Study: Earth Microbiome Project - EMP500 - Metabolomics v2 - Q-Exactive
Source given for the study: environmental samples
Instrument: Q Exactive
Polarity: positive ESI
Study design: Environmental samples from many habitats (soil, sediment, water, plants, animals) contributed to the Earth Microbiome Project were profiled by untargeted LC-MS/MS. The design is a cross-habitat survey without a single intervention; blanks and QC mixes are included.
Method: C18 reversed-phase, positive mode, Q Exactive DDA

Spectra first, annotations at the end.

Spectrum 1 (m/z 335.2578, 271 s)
57.0703 : 734 [C4H9+]; 67.0546 : 566 [C5H7+]; 69.0701 : 214 [C5H9+]; 71.0858 : 370 [C5H11+]; 79.0544 : 447 [C6H7+]; 81.0700 : 908 [C6H9+]; 91.0542 : 409 [C7H7+]; 93.0698 : 468 [C7H9+]; 95.0855 : 1000 [C7H11+]; 105.0698 : 538 [C8H9+]; 107.0855 : 335 [C8H11+]; 109.0648 : 371 [C7H9O+]; 109.1012 : 446 [C8H13+]; 117.0698 : 226 [C9H9+]; 119.0855 : 876 [C9H11+]; 121.0647 : 251 [C8H9O+]; 121.1011 : 396; 123.0803 : 1000 [C8H11O+]; 127.1115 : 253 [C8H15O+]; 131.0856 : 313; 133.1011 : 359; 135.0804 : 224 [C9H11O+]; 137.0960 : 679 [C9H13O+ (C12H22O2 lost)]; 141.1272 : 258; 145.1009 : 274; 147.0805 : 200 [C10H11O+ (C11H24O2 lost)]; 151.0753 : 255; 159.1169 : 283; 161.0959 : 237 [C11H13O+ (C10H22O2 lost)]; 173.1326 : 207 [C13H17+ (C8H18O3 lost)]; 175.1114 : 283 [C12H15O+ (C9H20O2 lost)]; 201.1116 : 209; 281.2265 : 198; 299.2365 : 356; 317.2469 : 918 [C21H33O2+ (H2O lost)]; 335.2568 : 701 [C21H35O3+ (precursor)]
Spectrum 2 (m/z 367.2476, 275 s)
55.0547 : 262 [C4H7+]; 57.0703 : 155; 67.0546 : 349 [C5H7+]; 69.0702 : 184 [C5H9+]; 71.0857 : 344; 79.0543 : 268 [C6H7+]; 81.0700 : 513 [C6H9+]; 83.0856 : 185 [C6H11+]; 91.0541 : 260 [C7H7+]; 93.0699 : 391 [C7H9+]; 95.0490 : 163 [C6H7O+]; 95.0854 : 475 [C7H11+]; 97.1011 : 283 [C7H13+]; 99.0804 : 268; 105.0699 : 264 [C8H9+]; 107.0855 : 602 [C8H11+]; 109.1010 : 267 [C8H13+]; 119.0855 : 377 [C9H11+]; 121.1011 : 312; 125.0960 : 298 [C8H13O+]; 131.0854 : 253; 133.1011 : 361; 135.0801 : 175 [C9H11O+]; 135.1166 : 199; 145.1009 : 245; 147.1166 : 243; 149.0960 : 483 [C10H13O+]; 151.1113 : 212 [C10H15O+]; 159.1167 : 205 [C12H15+]; 163.1118 : 186 [C11H15O+]; 177.1272 : 182 [C12H17O+ (C9H18O4 lost)]; 257.1901 : 164 [C18H25O+ (C3H10O4 lost)]; 275.2004 : 1000 [C18H27O2+ (C3H8O3 lost)]; 293.2109 : 361 [C18H29O3+ (C3H6O2 lost)]; 331.2629 : 157; 367.2477 : 559 [C21H35O5+ (precursor)]
Spectrum 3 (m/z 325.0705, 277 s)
271.0598 : 1000 [C15H11O5+ (C3H2O lost)]; 289.0703 : 175; 325.0704 : 217 [C18H13O6+ (precursor)]
Spectrum 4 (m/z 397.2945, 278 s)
55.0547 : 170 [C4H7+]; 57.0704 : 340 [C4H9+]; 67.0545 : 430 [C5H7+]; 69.0701 : 199 [C5H9+]; 71.0858 : 131 [C5H11+]; 79.0544 : 162 [C6H7+]; 81.0700 : 535 [C6H9+]; 83.0857 : 226 [C6H11+]; 91.0544 : 163 [C7H7+]; 93.0697 : 271 [C7H9+]; 95.0855 : 601 [C7H11+]; 97.0648 : 183 [C6H9O+]; 97.1011 : 190 [C7H13+]; 105.0696 : 219 [C8H9+]; 107.0854 : 347 [C8H11+]; 109.1012 : 384 [C8H13+]; 119.0855 : 278 [C9H11+]; 121.1011 : 378; 123.0803 : 199 [C8H11O+]; 125.0960 : 233 [C8H13O+]; 131.0857 : 159; 133.1010 : 236; 135.1167 : 183; 145.1014 : 149; 159.1171 : 162; 167.1066 : 228 [C10H15O2+]; 169.1589 : 137 [C11H21O+]; 173.1332 : 119 [C13H17+]; 207.1742 : 504 [C14H23O+ (C9H18O4 lost)]; 225.1853 : 122; 227.1284 : 127; 311.1475 : 157; 333.2802 : 269; 343.2635 : 433; 361.2736 : 1000 [C23H37O3+ (2 H2O lost)]; 365.0625 : 214
Spectrum 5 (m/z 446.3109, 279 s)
60.0448 : 79 [C2H6NO+]; 87.0441 : 103 [C4H7O2+]; 128.0705 : 339 [C6H10NO2+]; 146.0811 : 1000 [C6H12NO3+]; 246.1699 : 173 [C12H24NO4+]; 332.2066 : 42 [C16H30NO6+ (C7H14O lost)]; 446.3116 : 141 [C23H44NO7+ (precursor)]
Spectrum 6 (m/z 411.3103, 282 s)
57.0704 : 646 [C4H9+]; 67.0546 : 663 [C5H7+]; 69.0702 : 228 [C5H9+]; 71.0858 : 194 [C5H11+]; 79.0543 : 312 [C6H7+]; 81.0700 : 923 [C6H9+]; 83.0857 : 247 [C6H11+]; 91.0542 : 297 [C7H7+]; 93.0699 : 592 [C7H9+]; 95.0855 : 986 [C7H11+]; 97.0648 : 230 [C6H9O+]; 105.0698 : 299 [C8H9+]; 107.0854 : 431 [C8H11+]; 109.1012 : 562 [C8H13+]; 119.0855 : 364 [C9H11+]; 121.1011 : 807; 123.1168 : 185 [C9H15+]; 127.1116 : 259 [C8H15O+]; 131.0855 : 416; 133.1011 : 387; 135.1167 : 779; 145.1010 : 312; 147.1167 : 290; 149.1327 : 211 [C11H17+]; 159.1167 : 188 [C12H15+]; 161.1326 : 184 [C12H17+]; 169.1586 : 322 [C11H21O+]; 171.1166 : 195 [C13H15+]; 173.1324 : 294 [C13H17+]; 183.1740 : 254 [C12H23O+]; 187.1477 : 280 [C14H19+]; 311.2733 : 350 [C23H35+ (CH8O5 lost)]; 329.2837 : 362 [C23H37O+ (CH6O4 lost)]; 347.2942 : 1000 [C23H39O2+ (CH2O2 + H2O lost)]; 375.2896 : 195 [C24H39O3+ (2 H2O lost)]; 393.3004 : 247 [C24H41O4+ (H2O lost)]
Spectrum 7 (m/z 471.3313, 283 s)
57.0704 : 516 [C4H9+]; 67.0546 : 492 [C5H7+]; 69.0702 : 193 [C5H9+]; 71.0858 : 204 [C5H11+]; 79.0544 : 207 [C6H7+]; 81.0700 : 676 [C6H9+]; 83.0856 : 217 [C6H11+]; 91.0542 : 214 [C7H7+]; 93.0699 : 431 [C7H9+]; 95.0855 : 694 [C7H11+]; 97.0648 : 179 [C6H9O+]; 105.0698 : 188 [C8H9+]; 107.0855 : 298 [C8H11+]; 109.1012 : 319 [C8H13+]; 119.0855 : 287 [C9H11+]; 121.1011 : 695; 123.1168 : 159 [C9H15+]; 127.1116 : 207 [C8H15O+]; 131.0854 : 308; 133.1012 : 321; 135.1167 : 624; 141.1272 : 169 [C9H17O+]; 145.1011 : 212; 147.1168 : 237; 149.1324 : 182 [C11H17+]; 159.1167 : 184 [C12H15+]; 169.1586 : 242 [C11H21O+]; 171.1167 : 184 [C13H15+]; 173.1324 : 408 [C13H17+]; 181.1222 : 167 [C11H17O2+]; 183.1741 : 246 [C12H23O+]; 187.1480 : 253 [C14H19+]; 311.2733 : 316 [C23H35+ (C3H12O7 lost)]; 329.2837 : 283 [C23H37O+ (C3H10O6 lost)]; 347.2944 : 1000 [C23H39O2+ (C3H8O5 lost)]; 393.3000 : 246 [C24H41O4+ (C2H6O3 lost)]
Spectrum 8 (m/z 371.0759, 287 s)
85.0285 : 200 [C4H5O2+]; 193.0495 : 71 [C10H9O4+ (C9H6O4 lost)]; 241.0493 : 62 [C14H9O4+ (C5H6O4 lost)]; 267.0291 : 35; 269.0443 : 124 [C15H9O5+ (C4H6O3 lost)]; 285.0392 : 40 [C15H9O6+ (C4H6O2 lost)]; 299.0549 : 197 [C16H11O6+ (C3H4O2 lost)]; 312.0622 : 38; 321.0393 : 47; 325.0704 : 60 [C18H13O6+ (CH2O2 lost)]; 327.0854 : 36; 353.0654 : 1000 [C19H13O7+ (H2O lost)]
Spectrum 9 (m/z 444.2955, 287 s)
86.0601 : 50 [C4H8NO+]; 87.0441 : 108 [C4H7O2+]; 98.0600 : 107 [C5H8NO+]; 112.0756 : 42 [C6H10NO+]; 116.0705 : 67 [C5H10NO2+]; 118.0861 : 1000 [C5H12NO2+]; 128.0704 : 70 [C6H10NO2+]; 146.0811 : 95 [C6H12NO3+]; 198.1488 : 39; 216.1589 : 36; 244.1542 : 168 [C12H22NO4+]; 258.1699 : 145 [C13H24NO4+ (C10H18O3 lost)]; 288.1806 : 36; 302.1956 : 33; 330.1909 : 145 [C16H28NO6+ (C7H14O lost)]; 344.2068 : 79 [C17H30NO6+ (C6H12O lost)]; 426.2831 : 32
Spectrum 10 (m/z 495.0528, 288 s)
335.0523 : 451 [C17H12NaO6+ (C5H4O6 lost)]; 361.0316 : 1000 [C18H10NaO7+ (C4H6O5 lost)]; 379.0423 : 563 [C18H12NaO8+ (C4H4O4 lost)]
Spectrum 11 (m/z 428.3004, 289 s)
71.0859 : 41 [C5H11+]; 81.0701 : 50 [C6H9+]; 86.0600 : 322 [C4H8NO+]; 87.0440 : 177 [C4H7O2+]; 93.0697 : 47 [C7H9+]; 95.0854 : 83 [C7H11+]; 98.0599 : 333 [C5H8NO+]; 102.0551 : 37; 104.0705 : 80 [C4H10NO2+]; 107.0853 : 33; 109.1010 : 45 [C8H13+]; 112.0756 : 48 [C6H10NO+]; 121.1012 : 55; 125.0960 : 54 [C8H13O+]; 126.0549 : 108 [C6H8NO2+]; 130.1225 : 98 [C7H16NO+]; 133.1011 : 32; 137.0961 : 37; 149.0958 : 71 [C10H13O+]; 173.1174 : 34; 184.1331 : 85 [C10H18NO2+]; 198.1486 : 785 [C11H20NO2+]; 202.1442 : 52 [C10H20NO3+]; 206.1530 : 35; 210.1492 : 52 [C12H20NO2+]; 216.1593 : 1000 [C11H22NO3+]; 224.1645 : 44 [C13H22NO2+]; 228.1597 : 73 [C12H22NO3+]; 252.1592 : 313 [C14H22NO3+ (C9H20O3 lost)]; 302.1959 : 611 [C15H28NO5+ (C8H14O lost)]; 307.2264 : 36; 312.2172 : 35; 314.1954 : 86 [C16H28NO5+ (C7H14O lost)]; 350.2771 : 38; 410.2899 : 105 [C23H40NO5+ (H2O lost)]; 428.2962 : 124 [C23H42NO6+ (precursor)]
Spectrum 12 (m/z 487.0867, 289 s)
85.0285 : 83 [C4H5O2+]; 211.0391 : 65 [C13H7O3+]; 239.0337 : 253; 267.0286 : 941; 269.0430 : 41; 285.0391 : 739 [C15H9O6+]; 293.0444 : 33; 299.0552 : 82 [C16H11O6+ (C7H8O6 lost)]; 321.0392 : 986; 339.0497 : 1000 [C18H11O7+ (C5H8O5 lost)]; 353.0654 : 512 [C19H13O7+ (C4H6O5 lost)]; 357.0610 : 79 [C18H13O8+ (C5H6O4 lost)]; 371.0768 : 87 [C19H15O8+ (C4H4O4 lost)]
Spectrum 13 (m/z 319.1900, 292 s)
57.0340 : 1000 [C3H5O+]; 67.0546 : 362 [C5H7+]; 79.0544 : 505 [C6H7+]; 81.0701 : 422 [C6H9+]; 83.0492 : 166 [C5H7O+]; 85.0284 : 167; 85.0648 : 198; 91.0543 : 547 [C7H7+]; 93.0699 : 464 [C7H9+]; 95.0491 : 162 [C6H7O+]; 95.0854 : 302 [C7H11+]; 105.0699 : 456 [C8H9+]; 107.0490 : 176 [C7H7O+]; 107.0855 : 263 [C8H11+]; 109.0648 : 494 [C7H9O+]; 111.0441 : 174; 111.0803 : 165 [C7H11O+]; 117.0698 : 269 [C9H9+]; 119.0855 : 469 [C9H11+]; 121.1012 : 198; 129.0698 : 425 [C10H9+ (C9H18O4 lost)]; 131.0855 : 431; 133.1011 : 171; 135.0804 : 787 [C9H11O+ (C10H16O3 lost)]; 143.0856 : 368 [C11H11+ (C8H16O4 lost)]; 145.1012 : 355; 147.0804 : 329 [C10H11O+ (C9H16O3 lost)]; 147.1165 : 258; 149.0961 : 170 [C10H13O+ (C9H14O3 lost)]; 157.1011 : 236 [C12H13+ (C7H14O4 lost)]; 161.0958 : 179 [C11H13O+ (C8H14O3 lost)]; 171.1167 : 471 [C13H15+ (C6H12O4 lost)]; 173.0961 : 189 [C12H13O+ (C7H14O3 lost)]; 185.1324 : 222 [C14H17+ (C5H10O4 lost)]; 189.1272 : 455 [C13H17O+ (C6H10O3 lost)]; 319.1902 : 517 [C19H27O4+ (precursor)]
Spectrum 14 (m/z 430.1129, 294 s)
86.0601 : 57 [C4H8NO+]; 198.1487 : 130; 216.1594 : 120; 221.0682 : 37; 258.1699 : 36; 267.0649 : 83 [C16H11O4+ (C5H9NO5 lost)]; 285.0392 : 1000 [C15H9O6+ (C6H11NO3 lost)]; 295.0599 : 90 [C17H11O5+ (C4H9NO4 lost)]; 303.0498 : 96 [C15H11O7+ (C6H9NO2 lost)]; 311.0551 : 47 [C17H11O6+ (C4H9NO3 lost)]; 313.0705 : 44 [C17H13O6+ (C4H7NO3 lost)]; 327.0508 : 67 [C17H11O7+ (C4H9NO2 lost)]; 339.0498 : 854 [C18H11O7+ (C3H9NO2 lost)]; 357.0603 : 78 [C18H13O8+ (C3H7NO lost)]; 398.0869 : 519 [C20H16NO8+ (CH4O lost)]; 412.1022 : 272 [C21H18NO8+ (H2O lost)]; 430.1131 : 396 [C21H20NO9+ (precursor)]
Spectrum 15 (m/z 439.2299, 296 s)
55.0547 : 9 [C4H7+]; 57.0338 : 9 [C3H5O+]; 67.0546 : 31 [C5H7+]; 69.0701 : 12 [C5H9+]; 71.0493 : 9 [C4H7O+]; 79.0542 : 11 [C6H7+]; 81.0699 : 27 [C6H9+]; 83.0854 : 11 [C6H11+]; 93.0696 : 19 [C7H9+]; 95.0489 : 9 [C6H7O+]; 95.0855 : 40 [C7H11+]; 97.1009 : 18 [C7H13+]; 107.0489 : 15 [C7H7O+]; 107.0854 : 13 [C8H11+]; 109.1011 : 72 [C8H13+]; 119.0851 : 18 [C9H11+]; 121.0644 : 12 [C8H9O+]; 121.1007 : 12; 125.0960 : 36 [C8H13O+]; 131.0849 : 15; 133.1010 : 10; 137.0955 : 12 [C9H13O+]; 155.1060 : 15 [C9H15O2+]; 163.0745 : 19 [C10H11O2+]; 173.1175 : 30 [C9H17O3+]; 189.1116 : 30 [C9H17O4+]; 195.0989 : 100 [C9H16NaO3+]; 211.0939 : 174 [C9H16NaO4+]; 229.1434 : 35 [C12H21O4+]; 245.1378 : 24 [C12H21O5+ (C9H15NaO3 lost)]; 251.1251 : 105 [C12H20NaO4+ (C9H16O4 lost)]; 267.1200 : 109 [C12H20NaO5+ (C9H16O3 lost)]; 339.1762 : 17; 403.2834 : 10; 421.1976 : 12; 439.2279 : 1000 [C21H36NaO8+ (precursor)]
Spectrum 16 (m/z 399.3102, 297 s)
55.0547 : 177 [C4H7+]; 57.0704 : 292 [C4H9+]; 67.0546 : 720 [C5H7+]; 69.0702 : 141 [C5H9+]; 71.0858 : 177 [C5H11+]; 79.0543 : 158 [C6H7+]; 81.0700 : 473 [C6H9+]; 83.0856 : 283 [C6H11+]; 91.0541 : 201 [C7H7+]; 93.0698 : 269 [C7H9+]; 95.0855 : 390 [C7H11+]; 97.0648 : 115 [C6H9O+]; 97.1011 : 499 [C7H13+]; 105.0698 : 191 [C8H9+]; 107.0854 : 314 [C8H11+]; 109.1011 : 1000 [C8H13+]; 119.0855 : 289 [C9H11+]; 121.1011 : 236; 123.1167 : 128 [C9H15+]; 125.0960 : 525 [C8H13O+]; 131.0854 : 125; 133.1011 : 361; 135.1168 : 129; 141.1273 : 122 [C9H17O+]; 145.1010 : 113; 147.1167 : 303; 155.1065 : 116 [C9H15O2+]; 165.1272 : 134 [C11H17O+]; 173.1170 : 237 [C9H17O3+]; 189.1121 : 351 [C9H17O4+]; 193.1222 : 158 [C12H17O2+]; 227.1276 : 161 [C12H19O4+ (C11H24O lost)]; 229.1432 : 357 [C12H21O4+ (C11H22O lost)]; 340.0530 : 111; 345.2787 : 450 [C23H37O2+ (3 H2O lost)]; 363.2889 : 357 [C23H39O3+ (2 H2O lost)]
Spectrum 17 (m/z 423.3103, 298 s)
55.0547 : 149 [C4H7+]; 57.0703 : 678 [C4H9+]; 67.0546 : 570 [C5H7+]; 69.0702 : 271 [C5H9+]; 71.0858 : 471 [C5H11+]; 79.0544 : 274 [C6H7+]; 81.0700 : 1000 [C6H9+]; 83.0856 : 230 [C6H11+]; 91.0542 : 301 [C7H7+]; 93.0699 : 461 [C7H9+]; 95.0855 : 676 [C7H11+]; 105.0699 : 390 [C8H9+]; 107.0855 : 504 [C8H11+]; 109.1011 : 412 [C8H13+]; 119.0855 : 473 [C9H11+]; 121.1011 : 497; 123.1167 : 309 [C9H15+]; 127.1116 : 142 [C8H15O+]; 131.0853 : 240; 133.1011 : 659; 135.1168 : 271; 141.1272 : 458 [C9H17O+]; 145.1011 : 253; 147.1167 : 820; 157.1010 : 147 [C12H13+]; 161.1324 : 209 [C12H17+]; 163.1483 : 147 [C12H19+]; 165.1274 : 275 [C11H17O+]; 171.1167 : 188 [C13H15+]; 175.1117 : 171 [C12H15O+]; 187.1481 : 158 [C14H19+]; 215.1272 : 152 [C11H19O4+]; 229.1431 : 466 [C12H21O4+ (C13H22O lost)]; 327.2684 : 165 [C23H35O+ (C2H8O4 lost)]; 345.2785 : 645 [C23H37O2+ (C2H6O3 lost)]; 363.2892 : 405 [C23H39O3+ (C2H4O2 lost)]
Spectrum 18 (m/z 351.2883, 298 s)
55.0547 : 249 [C4H7+]; 57.0340 : 183 [C3H5O+]; 57.0704 : 340 [C4H9+]; 67.0546 : 951 [C5H7+]; 69.0702 : 424 [C5H9+]; 71.0858 : 812 [C5H11+]; 79.0544 : 484 [C6H7+]; 81.0700 : 1000 [C6H9+]; 83.0856 : 284 [C6H11+]; 91.0542 : 301 [C7H7+]; 93.0699 : 814 [C7H9+]; 95.0855 : 727 [C7H11+]; 97.1012 : 311 [C7H13+]; 99.0804 : 577 [C6H11O+]; 105.0699 : 346 [C8H9+]; 107.0855 : 755 [C8H11+]; 109.1012 : 628 [C8H13+]; 119.0855 : 337 [C9H11+]; 121.1011 : 546; 125.0960 : 215 [C8H13O+]; 131.0854 : 183; 133.1011 : 417; 135.1167 : 538; 145.1010 : 211; 147.1167 : 385; 149.1324 : 251 [C11H17+]; 151.1117 : 467 [C10H15O+]; 159.1168 : 180 [C12H15+ (C10H24O3 lost)]; 161.1324 : 375 [C12H17+ (C10H22O3 lost)]; 163.1117 : 199 [C11H15O+ (C11H24O2 lost)]; 175.1479 : 188 [C13H19+ (C9H20O3 lost)]; 179.1429 : 234 [C12H19O+ (C10H20O2 lost)]; 259.2054 : 323; 277.2159 : 625 [C18H29O2+ (C4H10O lost)]; 333.2782 : 429 [C22H37O2+ (H2O lost)]; 351.2899 : 284 [C22H39O3+ (precursor)]

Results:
1 (335.2578): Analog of FA 20:4; mass difference +30.0106, +CH2O. Ion C21H35O3+, neutral C21H34O3. The scaffold is a hypothesis.
2 (367.2476): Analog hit: FA 18:2;O3 | [M+H-H2O]+ | delta +56.0262 | +C3H4O. Ion formula C21H35O5+. Treat the relationship as a lead only.
3 (325.0705): Tentative composition C18H13O6+.
4 (397.2945): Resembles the [M+H]+ spectrum of FA 20:3;O2 (m/z 339.2530); the precursor differs by +C3H6O. So [M+H]+ of C23H40O5. The formula is firmer than the structure.
5 (446.3109): Tentative composition C23H44NO7+.
6 (411.3103): C24H43O5+; most likely C24H42O5 as [M+H]+. No structure assigned. Likely class: Fatty Acyls.
7 (471.3313): Tentative composition C26H47O7+. Estimated probability 0.70.
8 (371.0759): Ion formula C19H15O8+; adduct and structure open. Estimated probability 1.00.
9 (444.2955): Ion formula C23H42NO7+; adduct and structure open. Estimated probability 0.95.
10 (495.0528): [M+Na]+ of C22H16O12: Fumarprotocetraric Acid, Cc1cc(O)c(C=O)c2c1C(=O)Oc1c(COC(=O)C=CC(=O)O)c(O)c(C(=O)O)c(C)c1O2. Estimated probability 0.93.
Chance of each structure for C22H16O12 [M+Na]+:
- Fumarprotocetraric Acid, Cc1cc(O)c(C=O)c2c1C(=O)Oc1c(COC(=O)C=CC(=O)O)c(O)c(C(=O)O)c(C)c1O2 (0.93)
- Cc1cc(O)c(C=O)c2c1C(=O)Oc1c(CC(=O)OC=CC(=O)O)c(O)c(C(=O)O)c(C)c1O2 (0.05)
- other (0.02)
11 (428.3004): Tentative composition C23H42NO6+. Estimated probability 0.81.
12 (487.0867): Ion formula C23H19O12+; adduct and structure open.
13 (319.1900): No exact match. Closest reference: 9-hydroxy-1,4a-dimethyl-7-propan-2-yl-2,3,4,9,10,10a-hexahydrophenanthrene-1-carboxylic acid, CC(C)c1ccc2c(c1)C(O)CC1C(C)(C(=O)O)CCCC21C ([M+H]+ 317.2111), shifted by +1.9793 (+O -CH2). Ion C19H27O4+, neutral C19H26O4. The formula is firmer than the structure.
14 (430.1129): Ion formula C21H20NO9+; adduct and structure open. Likely class: Depsides and depsidones. Estimated probability 0.98.
15 (439.2299): C21H36NaO8+; most likely C21H36O8 as [M+Na]+. No structure assigned. Estimated probability 0.95.
16 (399.3102): Ion formula C23H43O5+; adduct and structure open. This ion alone may not settle the call.
17 (423.3103): C25H43O5+; most likely C25H42O5 as [M+H]+. No structure assigned. Estimated probability 0.72.
18 (351.2883): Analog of FA 18:3;O; mass difference +56.0626, +C4H8. So [M+H]+ of C22H38O3. Suggests C4H8 more (longer chain). Treat the relationship as a lead only.
